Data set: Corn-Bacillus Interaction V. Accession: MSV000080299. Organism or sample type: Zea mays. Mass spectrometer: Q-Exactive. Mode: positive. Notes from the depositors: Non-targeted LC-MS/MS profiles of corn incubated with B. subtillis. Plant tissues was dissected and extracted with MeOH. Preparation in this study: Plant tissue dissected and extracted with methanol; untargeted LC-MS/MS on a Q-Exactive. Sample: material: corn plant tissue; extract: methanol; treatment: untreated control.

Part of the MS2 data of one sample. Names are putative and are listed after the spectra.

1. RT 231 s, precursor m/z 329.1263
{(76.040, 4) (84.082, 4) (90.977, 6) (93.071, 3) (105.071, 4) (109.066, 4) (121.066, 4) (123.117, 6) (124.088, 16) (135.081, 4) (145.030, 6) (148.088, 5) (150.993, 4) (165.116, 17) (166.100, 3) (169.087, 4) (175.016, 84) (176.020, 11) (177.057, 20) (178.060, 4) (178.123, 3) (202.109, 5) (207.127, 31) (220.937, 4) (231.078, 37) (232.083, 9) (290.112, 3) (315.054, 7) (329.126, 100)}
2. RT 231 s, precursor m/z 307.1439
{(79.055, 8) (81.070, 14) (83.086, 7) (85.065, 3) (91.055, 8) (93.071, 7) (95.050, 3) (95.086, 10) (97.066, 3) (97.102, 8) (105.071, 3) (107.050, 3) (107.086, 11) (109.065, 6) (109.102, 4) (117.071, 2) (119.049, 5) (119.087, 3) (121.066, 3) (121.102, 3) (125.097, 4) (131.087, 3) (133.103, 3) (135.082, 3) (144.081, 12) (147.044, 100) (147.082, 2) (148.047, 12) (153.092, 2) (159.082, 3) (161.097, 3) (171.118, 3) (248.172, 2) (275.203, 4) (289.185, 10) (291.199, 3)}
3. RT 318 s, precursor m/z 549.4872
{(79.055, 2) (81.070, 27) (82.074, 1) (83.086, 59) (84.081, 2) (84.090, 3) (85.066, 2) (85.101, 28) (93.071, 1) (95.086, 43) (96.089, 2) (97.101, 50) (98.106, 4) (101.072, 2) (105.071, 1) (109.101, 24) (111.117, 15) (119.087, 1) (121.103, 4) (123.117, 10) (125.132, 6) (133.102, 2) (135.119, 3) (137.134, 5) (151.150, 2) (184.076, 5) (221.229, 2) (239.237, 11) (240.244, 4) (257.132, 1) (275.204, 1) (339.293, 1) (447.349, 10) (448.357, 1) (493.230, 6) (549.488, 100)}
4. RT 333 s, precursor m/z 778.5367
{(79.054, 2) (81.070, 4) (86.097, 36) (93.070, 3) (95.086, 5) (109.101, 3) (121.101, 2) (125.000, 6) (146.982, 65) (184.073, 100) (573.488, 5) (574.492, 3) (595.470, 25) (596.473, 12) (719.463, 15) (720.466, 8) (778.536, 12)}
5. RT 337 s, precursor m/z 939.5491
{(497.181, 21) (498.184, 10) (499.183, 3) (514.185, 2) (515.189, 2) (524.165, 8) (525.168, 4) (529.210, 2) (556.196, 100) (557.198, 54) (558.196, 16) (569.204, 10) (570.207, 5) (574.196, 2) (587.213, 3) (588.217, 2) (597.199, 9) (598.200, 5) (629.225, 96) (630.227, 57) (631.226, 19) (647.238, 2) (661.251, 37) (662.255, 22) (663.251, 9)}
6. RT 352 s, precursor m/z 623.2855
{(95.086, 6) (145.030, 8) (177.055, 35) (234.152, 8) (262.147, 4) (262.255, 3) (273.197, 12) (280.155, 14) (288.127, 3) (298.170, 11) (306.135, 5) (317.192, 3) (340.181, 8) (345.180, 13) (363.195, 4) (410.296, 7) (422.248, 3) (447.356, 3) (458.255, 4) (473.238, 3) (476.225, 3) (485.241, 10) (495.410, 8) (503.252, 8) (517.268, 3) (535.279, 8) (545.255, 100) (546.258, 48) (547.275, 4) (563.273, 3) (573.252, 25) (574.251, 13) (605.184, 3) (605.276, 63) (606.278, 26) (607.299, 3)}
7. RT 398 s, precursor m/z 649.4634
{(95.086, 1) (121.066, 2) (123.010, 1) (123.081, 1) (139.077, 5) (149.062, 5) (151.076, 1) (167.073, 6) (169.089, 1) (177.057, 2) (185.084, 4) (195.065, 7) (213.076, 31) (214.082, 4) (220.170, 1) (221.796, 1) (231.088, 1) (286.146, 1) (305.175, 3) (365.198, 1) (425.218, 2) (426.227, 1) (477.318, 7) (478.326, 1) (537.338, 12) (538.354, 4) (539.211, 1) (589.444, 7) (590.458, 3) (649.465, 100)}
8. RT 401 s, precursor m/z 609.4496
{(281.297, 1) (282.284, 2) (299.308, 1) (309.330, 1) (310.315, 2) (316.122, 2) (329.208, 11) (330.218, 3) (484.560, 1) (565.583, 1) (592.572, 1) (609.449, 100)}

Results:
1 (329.1263): Likely formula C19H18N2O2 ([M+Na]+, ion C19H18N2NaO2+). Class: Indoles and derivatives. This ion alone may not settle the call.
Peak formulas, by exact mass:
329.126 = C19H18N2NaO2+ precursor
231.078 = C15H12NaO+ (C4H6N2O lost)
177.057 = C13H7N+•
135.081 = C9H11O+
109.066 = C7H9O+
84.082 = C5H10N+
76.040 = C2H6NO2+
2 (307.1439): Likely formula C19H18N2O2 ([M+H]+, ion C19H19N2O2+). Class: Indoles and derivatives.
Peak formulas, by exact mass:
147.044 = C9H7O2+
144.081 = C10H10N+
119.049 = C8H7O+
109.065 = C7H9O+
107.086 = C8H11+
97.102 = C7H13+
95.086 = C7H11+
93.071 = C7H9+
91.055 = C7H7+
83.086 = C6H11+
81.070 = C6H9+
79.055 = C6H7+
Chance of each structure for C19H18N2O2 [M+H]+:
O=C(C=Cc1ccc(O)cc1)NCCc1c[nH]c2ccccc12 (0.51)
O=C(C=Cc1ccc(O)cc1)NCCc1cc2ccccc2[nH]1 (0.06)
other (0.43)
3 (549.4872): Level 4: C35H65O4+.
Peak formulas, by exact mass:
549.488 = C35H65O4+ precursor
239.237 = C16H31O+
125.132 = C9H17+
123.117 = C9H15+
111.117 = C8H15+
109.101 = C8H13+
97.101 = C7H13+
95.086 = C7H11+
85.101 = C6H13+
83.086 = C6H11+
81.070 = C6H9+
4 (778.5367): Ion formula C42H78NNaO8P+; adduct and structure open. Class: Glycerophospholipids.
Peak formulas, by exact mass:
778.536 = C42H78NNaO8P+ precursor
719.463 = C39H69NaO8P+ (C3H9N lost)
146.982 = C2H5NaO4P+
95.086 = C7H11+
86.097 = C5H12N+
5 (939.5491): Not annotated.
6 (623.2855): Ion formula C36H39N4O6+; adduct and structure open. Class: Tetrapyrroles and derivatives.
Peak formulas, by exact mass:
605.276 = C36H37N4O5+ (H2O lost)
573.252 = C35H33N4O4+ (CH6O2 lost)
545.255 = C34H33N4O3+ (C2H6O3 lost)
503.252 = C30H35N2O5+
363.195 = C24H27O3+
345.180 = C19H25N2O4+
340.181 = C23H22N3+
306.135 = C16H20NO5+
298.170 = C18H22N2O2+•
280.155 = C15H22NO4+
273.197 = C17H25N2O+
177.055 = C10H9O3+
95.086 = C7H11+
7 (649.4634): Likely formula C36H66O8 ([M+Na]+, ion C36H66NaO8+). Class: Carboxylic acids and derivatives.
Peak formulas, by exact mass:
649.465 = C36H66NaO8+ precursor
590.458 = C36H62O6+•
589.444 = C34H62NaO6+ (C2H4O2 lost)
537.338 = C28H50NaO8+
477.318 = C26H46NaO6+
425.218 = C20H34NaO8+
305.175 = C18H25O4+
213.076 = C10H13O5+
195.065 = C10H11O4+
121.066 = C8H9O+
8 (609.4496): Ion formula C37H62NaO5+; adduct and structure open. This ion alone may not settle the call.
Peak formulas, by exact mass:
609.449 = C37H62NaO5+ precursor
329.208 = C19H30NaO3+
